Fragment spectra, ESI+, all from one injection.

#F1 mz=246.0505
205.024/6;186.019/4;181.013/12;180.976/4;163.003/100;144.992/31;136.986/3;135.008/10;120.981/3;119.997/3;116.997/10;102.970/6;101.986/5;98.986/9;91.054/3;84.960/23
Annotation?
Unknown. tR 6.4 min.

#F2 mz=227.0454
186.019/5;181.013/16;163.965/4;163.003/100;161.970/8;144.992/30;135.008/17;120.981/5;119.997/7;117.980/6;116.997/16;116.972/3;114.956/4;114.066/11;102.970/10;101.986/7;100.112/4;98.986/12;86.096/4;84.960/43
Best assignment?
No annotation. tR 6.2 min.

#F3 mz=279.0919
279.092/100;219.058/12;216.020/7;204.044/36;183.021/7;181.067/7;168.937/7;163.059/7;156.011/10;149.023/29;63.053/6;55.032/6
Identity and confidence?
Not annotated. tR 6.1 min.

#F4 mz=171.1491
171.149/100 <C9H19N2O+ (precursor)>;154.087/13;153.066/4;148.977/12;130.050/53;128.071/4;127.039/7;126.091/18 <C7H12NO+ loss of C2H7N>;126.055/11;125.071/12;124.087/8;124.076/4;124.040/7;111.044/4;110.060/4;109.076/7 <C6H9N2+ loss of C3H10O>;108.042/4;100.076/81 <C5H10NO+ loss of C4H9N>;98.060/4 <C5H8NO+ loss of C4H11N>;98.024/25;97.101/7 <C7H13+ loss of C2H6N2O>;97.065/14 <C6H9O+ loss of C3H10N2>;95.013/19;89.071/47 <C3H9N2O+ loss of C6H10>;89.019/6;88.953/14;84.045/49 <C4H6NO+ loss of C5H13N>;83.086/12 <C6H11+ loss of C3H8N2O>;82.065/7 <C5H8N+ loss of C4H11NO>;79.055/4 <C6H7+ loss of C3H12N2O>;72.081/4 <C4H10N+ loss of C5H9NO>;72.045/37 <C3H6NO+ loss of C6H13N>;69.070/6 <C5H9+>;61.040/8;55.055/11 <C4H7+>;55.018/9 <C3H3O+>
What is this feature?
Ion C9H19N2O+, likely [M+H]+ of C9H18N2O; structure open. tR 6.1 min.
Structure candidates for C9H18N2O [M+H]+, most likely first: 3-Cyclohexyl-1,1-dimethylurea, CN(C)C(=O)NC1CCCCC1 0.12; something else 0.88

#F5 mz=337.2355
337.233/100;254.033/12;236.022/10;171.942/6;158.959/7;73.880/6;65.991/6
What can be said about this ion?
Unassigned. tR 5.4 min.

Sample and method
Species: Homo sapiens
Instrument: Q Exactive
Sample metadata: clinical group: no diabetes, overweight; method: C18 RP-UHPLC, positive mode, Q Exactive; material: urine
Project: IIN - Seed Urine Data
Accession: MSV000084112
